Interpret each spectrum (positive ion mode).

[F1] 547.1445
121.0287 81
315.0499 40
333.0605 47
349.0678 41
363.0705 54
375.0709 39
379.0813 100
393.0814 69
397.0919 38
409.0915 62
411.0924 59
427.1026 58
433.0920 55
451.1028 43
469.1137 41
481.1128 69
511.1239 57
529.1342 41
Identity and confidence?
The ion is C26H27O13+. Elutes at 222 s.
Fragment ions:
  121.0287 C7H5O2+
  315.0499 C16H11O7+
  333.0605 C16H13O8+
  363.0705 C17H15O9+
  375.0709 C18H15O9+
  379.0813 C21H15O7+
  393.0814 C18H17O10+
  397.0919 C21H17O8+
  409.0915 C22H17O8+
  411.0924 C18H19O11+
  427.1026 C22H19O9+
  433.0920 C24H17O8+
  451.1028 C24H19O9+ (loss of C2H8O4)
  469.1137 C24H21O10+ (loss of C2H6O3)
  481.1128 C25H21O10+ (loss of CH6O3)
  511.1239 C26H23O11+ (loss of 2 H2O)
  529.1342 C26H25O12+ (loss of H2O)

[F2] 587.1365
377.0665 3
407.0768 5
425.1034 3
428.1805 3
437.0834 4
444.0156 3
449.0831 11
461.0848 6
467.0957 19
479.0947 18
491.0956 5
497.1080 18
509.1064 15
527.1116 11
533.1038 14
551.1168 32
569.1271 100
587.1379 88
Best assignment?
Level 3: C26H28O14 | [M+Na]+ | Schaftoside or isomer | O=c1cc(-c2ccc(O)cc2)oc2c(C3OCC(O)C(O)C3O)c(O)c(C3OC(CO)C(O)C(O)C3O)c(O)c12 Ambiguous: Isoschaftoside (O=c1cc(-c2ccc(O)cc2)oc2c(C3OC(CO)C(O)C(O)C3O)c(O)c(C3OCC(O)C(O)C3O)c(O)c12) fits too. Belongs to Phenylpropanoids and polyketides / Flavonoids. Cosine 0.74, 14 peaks. Elutes at 223 s.
Fragment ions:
  437.0834 C21H18NaO9+
  449.0831 C22H18NaO9+
  467.0957 C22H20NaO10+
  479.0947 C23H20NaO10+
  509.1064 C24H22NaO11+ (loss of C2H6O3)
  569.1271 C26H26NaO13+ (loss of H2O)
  587.1379 C26H28NaO14+ precursor

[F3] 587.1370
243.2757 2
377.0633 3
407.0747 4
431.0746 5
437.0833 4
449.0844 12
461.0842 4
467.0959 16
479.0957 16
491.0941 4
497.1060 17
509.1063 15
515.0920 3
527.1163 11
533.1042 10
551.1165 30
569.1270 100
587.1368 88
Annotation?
[M+Na]+ of C26H28O14. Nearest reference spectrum Schaftoside, O=c1cc(-c2ccc(O)cc2)oc2c(C3OCC(O)C(O)C3O)c(O)c(C3OC(CO)C(O)C(O)C3O)c(O)c12; the fit is partial, so an isomer is as likely. Could also be Isoschaftoside (O=c1cc(-c2ccc(O)cc2)oc2c(C3OC(CO)C(O)C(O)C3O)c(O)c(C3OCC(O)C(O)C3O)c(O)c12). Compound class: Phenylpropanoids and polyketides > Flavonoids. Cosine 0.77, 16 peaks. Elutes at 218 s.
Fragment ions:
  377.0633 C19H14NaO7+
  407.0747 C20H16NaO8+
  437.0833 C21H18NaO9+
  449.0844 C22H18NaO9+
  467.0959 C22H20NaO10+
  479.0957 C23H20NaO10+
  497.1060 C23H22NaO11+ (loss of C3H6O3)
  509.1063 C24H22NaO11+ (loss of C2H6O3)
  527.1163 C24H24NaO12+ (loss of C2H4O2)
  569.1270 C26H26NaO13+ (loss of H2O)
  587.1368 C26H28NaO14+ precursor

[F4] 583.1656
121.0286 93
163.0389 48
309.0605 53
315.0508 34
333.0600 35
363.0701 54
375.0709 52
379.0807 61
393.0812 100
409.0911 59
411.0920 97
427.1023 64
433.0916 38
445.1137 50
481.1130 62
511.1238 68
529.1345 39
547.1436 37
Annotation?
Ion C26H31O15+, likely [M+H]+ of C26H30O15; structure open. Elutes at 218 s.
Candidates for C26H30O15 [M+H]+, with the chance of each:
  O=C(CC(=O)c1c(O)c(C2OCC(O)C(O)C2O)c(O)c(C2OC(CO)C(O)C(O)C2O)c1O)c1ccc(O)cc1 0.12
  not listed 0.88
Fragment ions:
  121.0286 C7H5O2+
  163.0389 C9H7O3+
  309.0605 C14H13O8+
  315.0508 C16H11O7+
  333.0600 C16H13O8+
  363.0701 C17H15O9+
  375.0709 C18H15O9+
  393.0812 C18H17O10+
  411.0920 C18H19O11+
  433.0916 C24H17O8+
  445.1137 C22H21O10+
  481.1130 C25H21O10+
  511.1238 C26H23O11+ (loss of H8O4)
  529.1345 C26H25O12+ (loss of 3 H2O)
  547.1436 C26H27O13+ (loss of 2 H2O)

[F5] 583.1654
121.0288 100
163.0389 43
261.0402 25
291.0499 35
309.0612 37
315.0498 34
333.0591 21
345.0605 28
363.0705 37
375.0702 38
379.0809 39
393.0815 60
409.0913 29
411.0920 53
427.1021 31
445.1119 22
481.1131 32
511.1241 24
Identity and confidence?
Ion C26H31O15+, likely [M+H]+ of C26H30O15; structure open. Elutes at 223 s.
Candidates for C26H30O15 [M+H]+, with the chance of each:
  O=C(CC(=O)c1c(O)c(C2OCC(O)C(O)C2O)c(O)c(C2OC(CO)C(O)C(O)C2O)c1O)c1ccc(O)cc1 0.13
  not listed 0.87
Fragment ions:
  121.0288 C7H5O2+
  163.0389 C9H7O3+
  261.0402 C13H9O6+
  291.0499 C14H11O7+
  309.0612 C14H13O8+
  315.0498 C16H11O7+
  345.0605 C17H13O8+
  363.0705 C17H15O9+
  375.0702 C18H15O9+
  393.0815 C18H17O10+
  411.0920 C18H19O11+
  445.1119 C22H21O10+
  481.1131 C25H21O10+
  511.1241 C26H23O11+ (loss of H8O4)

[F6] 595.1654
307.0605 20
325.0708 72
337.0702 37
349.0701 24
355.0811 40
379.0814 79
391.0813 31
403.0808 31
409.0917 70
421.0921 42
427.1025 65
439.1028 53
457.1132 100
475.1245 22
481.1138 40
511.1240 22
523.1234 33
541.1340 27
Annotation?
Level 2: Vicenin 2 | C27H30O15 | [M+H]+ | C1(O)C(O)C(CO)OC(c2c(O)c(C3OC(CO)C(O)C(O)C3O)c3oc(-c4ccc(O)cc4)cc(=O)c3c2O)C1O. Belongs to Phenylpropanoids and polyketides / Flavonoids. Elutes at 218 s.
Fragment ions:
  307.0605 C18H11O5+
  325.0708 C18H13O6+
  337.0702 C19H13O6+
  355.0811 C19H15O7+
  427.1025 C22H19O9+
  457.1132 C23H21O10+
  481.1138 C25H21O10+
  511.1240 C26H23O11+ (loss of CH8O4)
  523.1234 C27H23O11+ (loss of H8O4)
  541.1340 C27H25O12+ (loss of 3 H2O)

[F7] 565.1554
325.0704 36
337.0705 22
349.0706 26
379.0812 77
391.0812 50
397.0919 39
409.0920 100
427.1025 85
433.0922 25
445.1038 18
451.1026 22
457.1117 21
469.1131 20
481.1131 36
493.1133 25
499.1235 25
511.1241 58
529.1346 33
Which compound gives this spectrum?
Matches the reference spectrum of Isoschaftoside. Formula C26H28O14, ion [M+H]+, structure O=c1cc(-c2ccc(O)cc2)oc2c(C3OC(CO)C(O)C(O)C3O)c(O)c(C3OCC(O)C(O)C3O)c(O)c12. The isomer Schaftoside (O=c1cc(-c2ccc(O)cc2)oc2c(C3OCC(O)C(O)C3O)c(O)c(C3OC(CO)C(O)C(O)C3O)c(O)c12) fits about as well. Belongs to Phenylpropanoids and polyketides > Flavonoids. Elutes at 225 s.
Fragment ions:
  325.0704 C18H13O6+
  337.0705 C19H13O6+
  397.0919 C21H17O8+
  427.1025 C22H19O9+
  433.0922 C24H17O8+
  451.1026 C24H19O9+
  469.1131 C24H21O10+ (loss of C2H8O4)
  481.1131 C25H21O10+ (loss of CH8O4)
  493.1133 C26H21O10+ (loss of H8O4)
  499.1235 C25H23O11+ (loss of CH6O3)
  511.1241 C26H23O11+ (loss of 3 H2O)
  529.1346 C26H25O12+ (loss of 2 H2O)

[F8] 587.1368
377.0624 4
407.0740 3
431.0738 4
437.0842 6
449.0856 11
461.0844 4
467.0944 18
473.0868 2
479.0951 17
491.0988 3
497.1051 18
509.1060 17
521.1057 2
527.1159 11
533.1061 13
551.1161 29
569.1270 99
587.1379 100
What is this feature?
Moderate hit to Schaftoside, O=c1cc(-c2ccc(O)cc2)oc2c(C3OCC(O)C(O)C3O)c(O)c(C3OC(CO)C(O)C(O)C3O)c(O)c12; C26H28O14 as [M+Na]+. The formula is firmer than the structure. Ambiguous: Isoschaftoside (O=c1cc(-c2ccc(O)cc2)oc2c(C3OC(CO)C(O)C(O)C3O)c(O)c(C3OCC(O)C(O)C3O)c(O)c12) fits too. Compound class: Phenylpropanoids and polyketides / Flavonoids. Elutes at 224 s.
Fragment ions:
  377.0624 C19H14NaO7+
  407.0740 C20H16NaO8+
  437.0842 C21H18NaO9+
  467.0944 C22H20NaO10+
  479.0951 C23H20NaO10+
  491.0988 C26H19O10+ (loss of H9NaO4)
  497.1051 C23H22NaO11+ (loss of C3H6O3)
  509.1060 C24H22NaO11+ (loss of C2H6O3)
  527.1159 C24H24NaO12+ (loss of C2H4O2)
  569.1270 C26H26NaO13+ (loss of H2O)
  587.1379 C26H28NaO14+ precursor

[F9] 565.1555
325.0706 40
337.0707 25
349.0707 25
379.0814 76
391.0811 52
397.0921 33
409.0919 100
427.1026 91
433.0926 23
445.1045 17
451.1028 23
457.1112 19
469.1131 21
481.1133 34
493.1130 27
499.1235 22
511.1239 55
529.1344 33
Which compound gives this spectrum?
Level 2: Isoschaftoside | C26H28O14 | [M+H]+ | c1cc(-c2cc(=O)c3c(O)c(C4OCC(O)C(O)C4O)c(O)c(C4OC(CO)C(O)C(O)C4O)c3o2)ccc1O Alternative with the same formula: Schaftoside (O=c1cc(-c2ccc(O)cc2)oc2c(C3OCC(O)C(O)C3O)c(O)c(C3OC(CO)C(O)C(O)C3O)c(O)c12). Belongs to Flavonoids. Elutes at 219 s.
Fragment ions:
  325.0706 C18H13O6+
  337.0707 C19H13O6+
  397.0921 C21H17O8+
  427.1026 C22H19O9+
  433.0926 C24H17O8+
  451.1028 C24H19O9+
  469.1131 C24H21O10+ (loss of C2H8O4)
  481.1133 C25H21O10+ (loss of CH8O4)
  493.1130 C26H21O10+ (loss of H8O4)
  499.1235 C25H23O11+ (loss of CH6O3)
  511.1239 C26H23O11+ (loss of 3 H2O)
  529.1344 C26H25O12+ (loss of 2 H2O)

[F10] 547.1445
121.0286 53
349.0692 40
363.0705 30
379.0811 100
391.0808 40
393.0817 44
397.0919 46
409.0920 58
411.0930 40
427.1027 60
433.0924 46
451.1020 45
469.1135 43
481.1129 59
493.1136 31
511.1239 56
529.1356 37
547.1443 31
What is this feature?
The ion is C26H27O13+. Likely class: Flavonoids. Elutes at 224 s.
Fragment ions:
  121.0286 C7H5O2+
  363.0705 C17H15O9+
  379.0811 C21H15O7+
  393.0817 C18H17O10+
  397.0919 C21H17O8+
  409.0920 C22H17O8+
  411.0930 C18H19O11+
  427.1027 C22H19O9+
  433.0924 C24H17O8+
  451.1020 C24H19O9+ (loss of C2H8O4)
  469.1135 C24H21O10+ (loss of C2H6O3)
  481.1129 C25H21O10+ (loss of CH6O3)
  493.1136 C26H21O10+ (loss of 3 H2O)
  511.1239 C26H23O11+ (loss of 2 H2O)
  529.1356 C26H25O12+ (loss of H2O)
  547.1443 C26H27O13+ precursor

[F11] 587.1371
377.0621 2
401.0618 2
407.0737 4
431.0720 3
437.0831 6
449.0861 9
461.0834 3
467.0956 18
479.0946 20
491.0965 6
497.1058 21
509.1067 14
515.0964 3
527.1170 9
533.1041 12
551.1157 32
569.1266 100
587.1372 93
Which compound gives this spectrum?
Level 3: C26H28O14 | [M+Na]+ | Schaftoside or isomer | O=c1cc(-c2ccc(O)cc2)oc2c(C3OCC(O)C(O)C3O)c(O)c(C3OC(CO)C(O)C(O)C3O)c(O)c12 Ambiguous: Isoschaftoside (O=c1cc(-c2ccc(O)cc2)oc2c(C3OC(CO)C(O)C(O)C3O)c(O)c(C3OCC(O)C(O)C3O)c(O)c12) fits too. Compound class: Phenylpropanoids and polyketides / Flavonoids. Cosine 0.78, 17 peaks. Elutes at 220 s.
Fragment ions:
  407.0737 C20H16NaO8+
  467.0956 C22H20NaO10+
  479.0946 C23H20NaO10+
  497.1058 C23H22NaO11+ (loss of C3H6O3)
  527.1170 C24H24NaO12+ (loss of C2H4O2)
  569.1266 C26H26NaO13+ (loss of H2O)
  587.1372 C26H28NaO14+ precursor

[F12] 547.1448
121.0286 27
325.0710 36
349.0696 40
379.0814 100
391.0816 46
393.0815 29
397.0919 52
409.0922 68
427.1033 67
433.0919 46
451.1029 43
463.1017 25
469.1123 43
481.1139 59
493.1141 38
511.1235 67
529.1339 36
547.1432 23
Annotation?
The ion is C26H27O13+. Likely class: Flavonoids. Elutes at 219 s.
Fragment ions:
  121.0286 C7H5O2+
  325.0710 C18H13O6+
  379.0814 C21H15O7+
  393.0815 C18H17O10+
  397.0919 C21H17O8+
  409.0922 C22H17O8+
  427.1033 C22H19O9+
  433.0919 C24H17O8+
  451.1029 C24H19O9+ (loss of C2H8O4)
  463.1017 C25H19O9+ (loss of CH8O4)
  469.1123 C24H21O10+ (loss of C2H6O3)
  481.1139 C25H21O10+ (loss of CH6O3)
  493.1141 C26H21O10+ (loss of 3 H2O)
  511.1235 C26H23O11+ (loss of 2 H2O)
  529.1339 C26H25O12+ (loss of H2O)
  547.1432 C26H27O13+ precursor

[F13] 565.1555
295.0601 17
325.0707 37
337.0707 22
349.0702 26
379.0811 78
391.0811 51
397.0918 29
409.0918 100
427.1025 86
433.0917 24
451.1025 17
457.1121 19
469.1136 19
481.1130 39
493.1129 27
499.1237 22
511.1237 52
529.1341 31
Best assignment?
C26H28O14, seen as [M+H]+. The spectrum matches Isoschaftoside, O=c1cc(-c2ccc(O)cc2)oc2c(C3OC(CO)C(O)C(O)C3O)c(O)c(C3OCC(O)C(O)C3O)c(O)c12 (MSI level 2). Ambiguous: Schaftoside (O=c1cc(-c2ccc(O)cc2)oc2c(C3OCC(O)C(O)C3O)c(O)c(C3OC(CO)C(O)C(O)C3O)c(O)c12) fits too. Compound class: Flavonoids. Elutes at 222 s.
Fragment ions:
  295.0601 C17H11O5+
  325.0707 C18H13O6+
  337.0707 C19H13O6+
  397.0918 C21H17O8+
  427.1025 C22H19O9+
  433.0917 C24H17O8+
  451.1025 C24H19O9+
  457.1121 C23H21O10+
  469.1136 C24H21O10+ (loss of C2H8O4)
  481.1130 C25H21O10+ (loss of CH8O4)
  493.1129 C26H21O10+ (loss of H8O4)
  499.1237 C25H23O11+ (loss of CH6O3)
  511.1237 C26H23O11+ (loss of 3 H2O)
  529.1341 C26H25O12+ (loss of 2 H2O)

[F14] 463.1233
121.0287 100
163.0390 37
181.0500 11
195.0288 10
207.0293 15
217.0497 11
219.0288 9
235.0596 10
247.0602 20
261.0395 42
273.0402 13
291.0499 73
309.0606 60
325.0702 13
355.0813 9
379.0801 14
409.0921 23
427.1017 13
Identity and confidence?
The ion is C22H23O11+. Elutes at 223 s.
Fragment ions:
  121.0287 C7H5O2+
  163.0390 C9H7O3+
  181.0500 C9H9O4+
  195.0288 C9H7O5+
  207.0293 C10H7O5+
  217.0497 C12H9O4+
  219.0288 C11H7O5+
  235.0596 C12H11O5+
  247.0602 C13H11O5+
  261.0395 C13H9O6+
  273.0402 C14H9O6+
  291.0499 C14H11O7+
  309.0606 C14H13O8+
  325.0702 C18H13O6+
  355.0813 C19H15O7+
  409.0921 C22H17O8+ (loss of 3 H2O)
  427.1017 C22H19O9+ (loss of 2 H2O)

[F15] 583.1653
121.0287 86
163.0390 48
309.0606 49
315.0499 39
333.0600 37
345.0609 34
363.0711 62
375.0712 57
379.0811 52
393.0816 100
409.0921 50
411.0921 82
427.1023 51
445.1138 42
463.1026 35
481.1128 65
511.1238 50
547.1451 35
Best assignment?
Ion C26H31O15+, likely [M+H]+ of C26H30O15; structure open. Elutes at 226 s.
Candidates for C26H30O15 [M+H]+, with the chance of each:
  O=C(CC(=O)c1c(O)c(C2OCC(O)C(O)C2O)c(O)c(C2OC(CO)C(O)C(O)C2O)c1O)c1ccc(O)cc1 0.12
  not listed 0.88
Fragment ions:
  121.0287 C7H5O2+
  163.0390 C9H7O3+
  309.0606 C14H13O8+
  315.0499 C16H11O7+
  333.0600 C16H13O8+
  345.0609 C17H13O8+
  363.0711 C17H15O9+
  375.0712 C18H15O9+
  393.0816 C18H17O10+
  411.0921 C18H19O11+
  445.1138 C22H21O10+
  463.1026 C25H19O9+
  481.1128 C25H21O10+
  511.1238 C26H23O11+ (loss of H8O4)
  547.1451 C26H27O13+ (loss of 2 H2O)

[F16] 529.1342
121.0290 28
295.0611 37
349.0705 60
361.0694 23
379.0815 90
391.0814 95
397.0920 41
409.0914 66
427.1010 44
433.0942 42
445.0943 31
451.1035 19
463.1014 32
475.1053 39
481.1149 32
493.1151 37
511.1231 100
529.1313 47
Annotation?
The ion is C26H25O12+. Likely class: Flavonoids. Elutes at 224 s.
Fragment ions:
  121.0290 C7H5O2+
  295.0611 C17H11O5+
  349.0705 C20H13O6+
  379.0815 C21H15O7+
  391.0814 C22H15O7+
  397.0920 C21H17O8+
  409.0914 C22H17O8+
  451.1035 C24H19O9+ (loss of C2H6O3)
  463.1014 C25H19O9+ (loss of CH6O3)
  481.1149 C25H21O10+ (loss of CH4O2)
  493.1151 C26H21O10+ (loss of 2 H2O)
  511.1231 C26H23O11+ (loss of H2O)
  529.1313 C26H25O12+ precursor

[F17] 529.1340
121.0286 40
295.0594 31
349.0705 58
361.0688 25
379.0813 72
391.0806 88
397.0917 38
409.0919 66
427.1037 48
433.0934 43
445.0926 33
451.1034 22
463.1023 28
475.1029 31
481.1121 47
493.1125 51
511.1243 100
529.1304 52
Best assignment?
No confident match or formula. Elutes at 223 s.

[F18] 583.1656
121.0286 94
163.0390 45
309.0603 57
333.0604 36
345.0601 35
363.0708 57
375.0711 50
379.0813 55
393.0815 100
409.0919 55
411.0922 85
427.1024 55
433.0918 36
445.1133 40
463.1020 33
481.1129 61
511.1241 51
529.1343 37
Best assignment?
Ion C26H31O15+, likely [M+H]+ of C26H30O15; structure open. Elutes at 220 s.
Candidates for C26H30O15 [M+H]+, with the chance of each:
  O=C(CC(=O)c1c(O)c(C2OCC(O)C(O)C2O)c(O)c(C2OC(CO)C(O)C(O)C2O)c1O)c1ccc(O)cc1 0.12
  not listed 0.88
Fragment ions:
  121.0286 C7H5O2+
  163.0390 C9H7O3+
  309.0603 C14H13O8+
  333.0604 C16H13O8+
  345.0601 C17H13O8+
  363.0708 C17H15O9+
  375.0711 C18H15O9+
  393.0815 C18H17O10+
  411.0922 C18H19O11+
  433.0918 C24H17O8+
  445.1133 C22H21O10+
  463.1020 C25H19O9+
  481.1129 C25H21O10+
  511.1241 C26H23O11+ (loss of H8O4)
  529.1343 C26H25O12+ (loss of 3 H2O)

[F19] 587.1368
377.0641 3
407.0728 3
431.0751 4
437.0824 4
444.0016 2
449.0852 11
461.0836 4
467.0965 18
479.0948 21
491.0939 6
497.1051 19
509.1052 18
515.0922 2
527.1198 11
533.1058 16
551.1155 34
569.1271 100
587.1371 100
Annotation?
C26H28O14, [M+Na]+: Schaftoside or an isomer (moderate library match). O=c1cc(-c2ccc(O)cc2)oc2c(C3OCC(O)C(O)C3O)c(O)c(C3OC(CO)C(O)C(O)C3O)c(O)c12 The isomer Isoschaftoside (O=c1cc(-c2ccc(O)cc2)oc2c(C3OC(CO)C(O)C(O)C3O)c(O)c(C3OCC(O)C(O)C3O)c(O)c12) fits about as well. Belongs to Phenylpropanoids and polyketides > Flavonoids. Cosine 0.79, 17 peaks. Elutes at 221 s.
Fragment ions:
  377.0641 C19H14NaO7+
  407.0728 C20H16NaO8+
  431.0751 C24H15O8+
  449.0852 C22H18NaO9+
  479.0948 C23H20NaO10+
  497.1051 C23H22NaO11+ (loss of C3H6O3)
  509.1052 C24H22NaO11+ (loss of C2H6O3)
  527.1198 C26H23O12+ (loss of H5NaO2)
  569.1271 C26H26NaO13+ (loss of H2O)
  587.1371 C26H28NaO14+ precursor

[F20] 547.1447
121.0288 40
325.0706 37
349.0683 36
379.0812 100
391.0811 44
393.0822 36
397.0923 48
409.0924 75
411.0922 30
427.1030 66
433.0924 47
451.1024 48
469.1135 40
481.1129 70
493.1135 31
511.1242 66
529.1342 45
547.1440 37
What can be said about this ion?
The ion is C26H27O13+. Likely class: Flavonoids. Elutes at 220 s.
Fragment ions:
  121.0288 C7H5O2+
  325.0706 C18H13O6+
  379.0812 C21H15O7+
  393.0822 C18H17O10+
  397.0923 C21H17O8+
  409.0924 C22H17O8+
  411.0922 C18H19O11+
  427.1030 C22H19O9+
  433.0924 C24H17O8+
  451.1024 C24H19O9+ (loss of C2H8O4)
  469.1135 C24H21O10+ (loss of C2H6O3)
  481.1129 C25H21O10+ (loss of CH6O3)
  493.1135 C26H21O10+ (loss of 3 H2O)
  511.1242 C26H23O11+ (loss of 2 H2O)
  529.1342 C26H25O12+ (loss of H2O)
  547.1440 C26H27O13+ precursor

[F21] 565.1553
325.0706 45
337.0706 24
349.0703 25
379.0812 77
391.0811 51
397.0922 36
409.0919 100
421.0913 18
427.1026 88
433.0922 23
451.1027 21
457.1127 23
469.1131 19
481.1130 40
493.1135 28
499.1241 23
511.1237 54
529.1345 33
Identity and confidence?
Level 2: Isoschaftoside | C26H28O14 | [M+H]+ | O=c1cc(-c2ccc(O)cc2)oc2c(C3OC(CO)C(O)C(O)C3O)c(O)c(C3OCC(O)C(O)C3O)c(O)c12 Alternative with the same formula: Schaftoside (O=c1cc(-c2ccc(O)cc2)oc2c(C3OCC(O)C(O)C3O)c(O)c(C3OC(CO)C(O)C(O)C3O)c(O)c12). Belongs to Phenylpropanoids and polyketides / Flavonoids. Elutes at 224 s.
Fragment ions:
  325.0706 C18H13O6+
  337.0706 C19H13O6+
  397.0922 C21H17O8+
  421.0913 C23H17O8+
  427.1026 C22H19O9+
  433.0922 C24H17O8+
  451.1027 C24H19O9+
  469.1131 C24H21O10+ (loss of C2H8O4)
  481.1130 C25H21O10+ (loss of CH8O4)
  493.1135 C26H21O10+ (loss of H8O4)
  499.1241 C25H23O11+ (loss of CH6O3)
  511.1237 C26H23O11+ (loss of 3 H2O)
  529.1345 C26H25O12+ (loss of 2 H2O)

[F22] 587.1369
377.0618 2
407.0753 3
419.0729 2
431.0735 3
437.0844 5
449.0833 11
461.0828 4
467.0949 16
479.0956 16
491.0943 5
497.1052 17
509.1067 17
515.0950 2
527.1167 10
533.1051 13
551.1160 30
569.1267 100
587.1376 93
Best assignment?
Tentative: Schaftoside (C26H28O14, [M+Na]+), c12oc(-c3ccc(O)cc3)cc(=O)c1c(O)c(C1OC(CO)C(O)C(O)C1O)c(O)c2C1OCC(O)C(O)C1O, or a close isomer. Could also be Isoschaftoside (O=c1cc(-c2ccc(O)cc2)oc2c(C3OC(CO)C(O)C(O)C3O)c(O)c(C3OCC(O)C(O)C3O)c(O)c12). (Phenylpropanoids and polyketides / Flavonoids). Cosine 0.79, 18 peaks. Elutes at 225 s.
Fragment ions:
  407.0753 C20H16NaO8+
  419.0729 C21H16NaO8+
  437.0844 C21H18NaO9+
  449.0833 C22H18NaO9+
  467.0949 C22H20NaO10+
  479.0956 C23H20NaO10+
  497.1052 C23H22NaO11+ (loss of C3H6O3)
  527.1167 C24H24NaO12+ (loss of C2H4O2)
  569.1267 C26H26NaO13+ (loss of H2O)
  587.1376 C26H28NaO14+ precursor

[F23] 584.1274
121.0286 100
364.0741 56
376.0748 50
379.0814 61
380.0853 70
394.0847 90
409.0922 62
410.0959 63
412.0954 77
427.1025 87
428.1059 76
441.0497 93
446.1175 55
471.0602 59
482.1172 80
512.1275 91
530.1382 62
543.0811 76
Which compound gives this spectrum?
No confident match or formula. Elutes at 225 s.

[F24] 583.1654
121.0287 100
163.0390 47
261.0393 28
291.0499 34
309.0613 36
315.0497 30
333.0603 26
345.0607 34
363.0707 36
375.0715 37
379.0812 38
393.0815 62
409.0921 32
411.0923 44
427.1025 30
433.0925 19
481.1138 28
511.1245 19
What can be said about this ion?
Ion C26H31O15+, likely [M+H]+ of C26H30O15; structure open. Elutes at 225 s.
Candidates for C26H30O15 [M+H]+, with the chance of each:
  O=C(CC(=O)c1c(O)c(C2OCC(O)C(O)C2O)c(O)c(C2OC(CO)C(O)C(O)C2O)c1O)c1ccc(O)cc1 0.13
  not listed 0.87
Fragment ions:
  121.0287 C7H5O2+
  163.0390 C9H7O3+
  261.0393 C13H9O6+
  291.0499 C14H11O7+
  309.0613 C14H13O8+
  315.0497 C16H11O7+
  333.0603 C16H13O8+
  345.0607 C17H13O8+
  363.0707 C17H15O9+
  375.0715 C18H15O9+
  393.0815 C18H17O10+
  411.0923 C18H19O11+
  433.0925 C24H17O8+
  481.1138 C25H21O10+
  511.1245 C26H23O11+ (loss of H8O4)

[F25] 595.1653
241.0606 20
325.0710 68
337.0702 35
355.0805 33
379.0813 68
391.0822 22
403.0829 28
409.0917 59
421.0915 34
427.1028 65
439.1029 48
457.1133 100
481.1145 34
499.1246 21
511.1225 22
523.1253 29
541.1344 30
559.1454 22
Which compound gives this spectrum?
[M+H]+, C27H30O15, O=c1cc(-c2ccc(O)cc2)oc2c(C3OC(CO)C(O)C(O)C3O)c(O)c(C3OC(CO)C(O)C(O)C3O)c(O)c12, Vicenin 2 [level 2] The spectrum does not separate it from 5,7-dihydroxy-3-(4-hydroxyphenyl)-6,8-bis[3,4,5-trihydroxy-6-(hydroxymethyl)oxan-2-yl]chromen-4-one (O=c1c(-c2ccc(O)cc2)coc2c(C3OC(CO)C(O)C(O)C3O)c(O)c(C3OC(CO)C(O)C(O)C3O)c(O)c12). Belongs to Flavonoids. Elutes at 219 s.
Fragment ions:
  325.0710 C18H13O6+
  337.0702 C19H13O6+
  355.0805 C19H15O7+
  427.1028 C22H19O9+
  457.1133 C23H21O10+
  481.1145 C25H21O10+
  499.1246 C25H23O11+ (loss of C2H8O4)
  511.1225 C26H23O11+ (loss of CH8O4)
  523.1253 C27H23O11+ (loss of H8O4)
  541.1344 C27H25O12+ (loss of 3 H2O)
  559.1454 C27H27O13+ (loss of 2 H2O)

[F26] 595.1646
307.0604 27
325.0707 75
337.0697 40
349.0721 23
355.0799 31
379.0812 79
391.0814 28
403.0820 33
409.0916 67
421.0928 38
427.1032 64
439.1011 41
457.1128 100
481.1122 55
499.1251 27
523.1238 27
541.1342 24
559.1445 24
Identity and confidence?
C27H30O15, seen as [M+H]+. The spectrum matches Vicenin 2, O=c1cc(-c2ccc(O)cc2)oc2c(C3OC(CO)C(O)C(O)C3O)c(O)c(C3OC(CO)C(O)C(O)C3O)c(O)c12 (MSI level 2). Class: Phenylpropanoids and polyketides / Flavonoids. Elutes at 226 s.
Fragment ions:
  307.0604 C18H11O5+
  325.0707 C18H13O6+
  427.1032 C22H19O9+
  457.1128 C23H21O10+
  481.1122 C25H21O10+
  499.1251 C25H23O11+ (loss of C2H8O4)
  523.1238 C27H23O11+ (loss of H8O4)
  541.1342 C27H25O12+ (loss of 3 H2O)
  559.1445 C27H27O13+ (loss of 2 H2O)

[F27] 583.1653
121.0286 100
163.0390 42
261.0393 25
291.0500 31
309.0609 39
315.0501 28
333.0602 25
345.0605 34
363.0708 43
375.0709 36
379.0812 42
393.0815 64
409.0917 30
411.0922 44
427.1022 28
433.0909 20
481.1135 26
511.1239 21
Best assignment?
Ion C26H31O15+, likely [M+H]+ of C26H30O15; structure open. Elutes at 221 s.
Candidates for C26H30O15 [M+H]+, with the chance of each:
  O=C(CC(=O)c1c(O)c(C2OCC(O)C(O)C2O)c(O)c(C2OC(CO)C(O)C(O)C2O)c1O)c1ccc(O)cc1 0.13
  not listed 0.87
Fragment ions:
  121.0286 C7H5O2+
  163.0390 C9H7O3+
  261.0393 C13H9O6+
  291.0500 C14H11O7+
  309.0609 C14H13O8+
  315.0501 C16H11O7+
  333.0602 C16H13O8+
  345.0605 C17H13O8+
  363.0708 C17H15O9+
  375.0709 C18H15O9+
  393.0815 C18H17O10+
  411.0922 C18H19O11+
  433.0909 C24H17O8+
  481.1135 C25H21O10+
  511.1239 C26H23O11+ (loss of H8O4)

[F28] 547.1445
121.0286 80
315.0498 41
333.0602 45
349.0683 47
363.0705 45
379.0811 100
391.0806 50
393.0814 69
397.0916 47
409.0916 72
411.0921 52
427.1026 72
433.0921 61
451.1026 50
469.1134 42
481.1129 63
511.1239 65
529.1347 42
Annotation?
The ion is C26H27O13+. Elutes at 221 s.
Fragment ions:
  121.0286 C7H5O2+
  315.0498 C16H11O7+
  333.0602 C16H13O8+
  363.0705 C17H15O9+
  379.0811 C21H15O7+
  393.0814 C18H17O10+
  397.0916 C21H17O8+
  409.0916 C22H17O8+
  411.0921 C18H19O11+
  427.1026 C22H19O9+
  433.0921 C24H17O8+
  451.1026 C24H19O9+ (loss of C2H8O4)
  469.1134 C24H21O10+ (loss of C2H6O3)
  481.1129 C25H21O10+ (loss of CH6O3)
  511.1239 C26H23O11+ (loss of 2 H2O)
  529.1347 C26H25O12+ (loss of H2O)

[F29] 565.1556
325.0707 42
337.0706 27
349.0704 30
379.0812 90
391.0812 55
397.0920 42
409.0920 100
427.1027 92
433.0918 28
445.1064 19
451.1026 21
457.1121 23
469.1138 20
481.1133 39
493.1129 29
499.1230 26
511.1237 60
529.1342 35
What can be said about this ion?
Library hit: Isoschaftoside; C26H28O14; [M+H]+; O=c1cc(-c2ccc(O)cc2)oc2c(C3OC(CO)C(O)C(O)C3O)c(O)c(C3OCC(O)C(O)C3O)c(O)c12. The spectrum does not separate it from Schaftoside (O=c1cc(-c2ccc(O)cc2)oc2c(C3OCC(O)C(O)C3O)c(O)c(C3OC(CO)C(O)C(O)C3O)c(O)c12). Belongs to Flavonoids. Elutes at 220 s.
Fragment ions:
  325.0707 C18H13O6+
  337.0706 C19H13O6+
  397.0920 C21H17O8+
  427.1027 C22H19O9+
  433.0918 C24H17O8+
  451.1026 C24H19O9+
  457.1121 C23H21O10+
  469.1138 C24H21O10+ (loss of C2H8O4)
  481.1133 C25H21O10+ (loss of CH8O4)
  493.1129 C26H21O10+ (loss of H8O4)
  499.1230 C25H23O11+ (loss of CH6O3)
  511.1237 C26H23O11+ (loss of 3 H2O)
  529.1342 C26H25O12+ (loss of 2 H2O)

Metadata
Source: Euthamia graminifolia
MS platform: Orbitrap Fusion
Material: flower
Setting: botanical garden, adult live plants
Project: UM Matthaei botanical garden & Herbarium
